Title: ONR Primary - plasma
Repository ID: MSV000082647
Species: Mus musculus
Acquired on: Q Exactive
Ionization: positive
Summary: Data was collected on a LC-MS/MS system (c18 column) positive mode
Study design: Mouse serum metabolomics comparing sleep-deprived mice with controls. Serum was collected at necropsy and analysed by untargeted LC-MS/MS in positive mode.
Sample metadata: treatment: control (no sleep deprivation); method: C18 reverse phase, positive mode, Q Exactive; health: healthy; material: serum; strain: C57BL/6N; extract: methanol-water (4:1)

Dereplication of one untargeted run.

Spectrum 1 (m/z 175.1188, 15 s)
175.1188 <675> [C6H15N4O2+ precursor]
158.0923 <212> [C6H12N3O2+]
157.1083 <46> [C6H13N4O+]
134.0186 <80>
132.0208 <65>
130.0973 <237> [C5H12N3O+]
116.0705 <617> [C5H10NO2+]
115.0865 <26> [C5H11N2O+]
114.1025 <21> [C5H12N3+]
112.0867 <85> [C5H10N3+]
112.0755 <22>
72.0810 <59> [C4H10N+]
71.0686 <22>
70.0654 <999> [C4H8N+]
60.0560 <664>
ID: Neutral formula C6H14N4O2 ([M+H]+); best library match Arginine, SMILES O=C(O)C(N)CCCNC(=N)N.

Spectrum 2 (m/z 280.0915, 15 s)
280.0915 <318> [C8H20NNaO6P+ precursor]
222.0218 <23>
221.0185 <999> [C5H11NaO6P+]
104.1069 <764> [C5H14NO+ choline]
86.0965 <157> [C5H12N+]
ID: [M+Na]+ of C8H20NO6P: Glycero-3-phosphocholine, C[N+](C)(C)CCOP(=O)([O-])OCC(O)CO. Class: Glycerophospholipids. Estimated probability 0.98.
Candidates for C8H20NO6P [M+Na]+, with the chance of each: Glycero-3-phosphocholine, C[N+](C)(C)CCOP(=O)([O-])OCC(O)CO 0.98; other 0.02

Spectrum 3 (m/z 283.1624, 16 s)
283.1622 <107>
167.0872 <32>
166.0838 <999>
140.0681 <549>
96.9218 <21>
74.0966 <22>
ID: Unknown.

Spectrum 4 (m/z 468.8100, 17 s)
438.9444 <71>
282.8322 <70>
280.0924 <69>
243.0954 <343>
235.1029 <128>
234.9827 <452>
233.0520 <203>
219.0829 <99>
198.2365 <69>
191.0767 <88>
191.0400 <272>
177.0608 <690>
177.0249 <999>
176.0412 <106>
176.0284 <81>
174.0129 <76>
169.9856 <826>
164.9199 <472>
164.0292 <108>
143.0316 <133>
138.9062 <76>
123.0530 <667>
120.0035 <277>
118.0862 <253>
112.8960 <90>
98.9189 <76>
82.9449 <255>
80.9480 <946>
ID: Unassigned.

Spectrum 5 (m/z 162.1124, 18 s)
162.1124 <999> [C7H16NO3+ precursor]
104.0421 <9>
103.0389 <328> [C4H7O3+]
102.0913 <76> [C5H12NO+]
85.0285 <69> [C4H5O2+]
60.0812 <231> [C3H10N+]
ID: Composition C7H16NO3+; not identified further. Estimated probability 1.00.

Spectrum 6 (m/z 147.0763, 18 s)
147.0763 <36> [C5H11N2O3+ precursor]
131.0533 <21>
130.0861 <159>
130.0498 <680> [C5H8NO3+]
102.0549 <69> [C4H8NO2+]
101.0709 <56> [C4H9N2O+]
87.0441 <25>
85.0477 <20>
84.0808 <449>
84.0445 <999> [C4H6NO+]
74.0238 <30>
ID: Neutral formula C5H10N2O3 ([M+H]+); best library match Glutamine, SMILES NC(=O)CCC(N)C(=O)O.

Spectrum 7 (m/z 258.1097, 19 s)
258.1098 <123> [C8H21NO6P+ precursor]
217.0682 <48>
199.9903 <24>
184.0732 <66> [C5H15NO4P+]
154.9691 <99>
140.0681 <171>
124.9997 <100> [C2H6O4P+]
105.1102 <25>
104.1069 <999> [C5H14NO+]
86.0964 <64> [C5H12N+]
82.9450 <62>
80.9479 <59>
62.9821 <21>
60.0812 <29>
ID: Composition C8H21NO6P+; not identified further. Estimated probability 1.00.

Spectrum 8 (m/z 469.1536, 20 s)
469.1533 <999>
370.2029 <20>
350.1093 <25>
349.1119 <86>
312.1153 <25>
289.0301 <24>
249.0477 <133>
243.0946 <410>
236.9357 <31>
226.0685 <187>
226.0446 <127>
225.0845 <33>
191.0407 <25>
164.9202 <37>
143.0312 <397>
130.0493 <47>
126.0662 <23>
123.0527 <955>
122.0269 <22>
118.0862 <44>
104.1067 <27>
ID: No confident match or formula.

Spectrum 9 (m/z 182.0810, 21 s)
182.0809 <30> [C9H12NO3+ precursor]
165.0546 <370> [C9H9O3+]
147.0439 <196> [C9H7O2+]
137.0791 <38>
136.0756 <999> [C8H10NO+]
123.0439 <396> [C7H7O2+]
119.0491 <234> [C8H7O+]
95.0491 <29> [C6H7O+]
91.0542 <72> [C7H7+]
ID: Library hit: Tyrosine; C9H11NO3; [M+H]+; O=C(O)C(N)Cc1ccc(O)cc1. Compound class: Organic acids and derivatives > Carboxylic acids and derivatives.

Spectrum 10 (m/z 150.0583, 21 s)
150.0579 <117> [C5H12NO2S+ precursor]
134.0352 <20>
133.0316 <699> [C5H9O2S+]
131.9297 <121>
128.0208 <25>
105.0563 <24>
104.0528 <989> [C4H10NS+]
102.0549 <304> [C4H8NO2+]
90.9032 <206>
87.0263 <111> [C4H7S+]
86.0965 <64>
85.0284 <27> [C4H5O2+]
84.0444 <35> [C4H6NO+]
74.0602 <85> [C3H8NO+]
74.0239 <48> [C2H4NO2+]
61.0110 <369> [C2H5S+]
56.0499 <999> [C3H6N+]
ID: [M+H]+ of Methionine (C5H11NO2S); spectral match. CSCCC(N)C(=O)O. Belongs to Carboxylic acids and derivatives.

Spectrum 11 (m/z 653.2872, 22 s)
366.1384 <140> [C14H24NO10+]
288.1552 <171> [C12H22N3O5+]
204.0866 <331> [C8H14NO5+]
187.1079 <29>
186.0759 <237> [C8H12NO4+]
173.0920 <120> [C7H13N2O3+]
168.0657 <84> [C8H10NO3+]
145.0971 <131> [C6H13N2O2+]
144.0654 <155> [C6H10NO3+]
138.0549 <209> [C7H8NO2+]
126.0548 <623> [C6H8NO2+]
116.0706 <999> [C5H10NO2+]
98.0600 <24>
97.0284 <24>
84.0444 <142> [C4H6NO+]
70.0655 <55> [C4H8N+]
60.0449 <52> [C2H6NO+]
ID: Likely formula C26H44N4O15 ([M+H]+, ion C26H45N4O15+). Class: Polypeptides. Estimated probability 0.97.
Candidates for C26H44N4O15 [M+H]+, with the chance of each: CC(=O)NC1C(OC(C)C(N)C(=O)NC(C)C(=O)N2CCCC2C(=O)O)OC(CO)C(O)C1OC1OC(CO)C(O)C(O)C1O (in silico) 0.18; other 0.82

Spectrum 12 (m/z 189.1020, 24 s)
189.1021 <999> [C11H13N2O+ precursor]
174.0787 <31>
172.0755 <142> [C11H10NO+]
171.0542 <16>
163.0948 <27>
162.0912 <509> [C10H12NO+]
160.0756 <72> [C10H10NO+]
147.0677 <37>
145.0647 <18>
144.0806 <22> [C10H10N+]
134.0962 <11>
84.9597 <27>
ID: Composition C11H13N2O+; not identified further. Estimated probability 1.00.
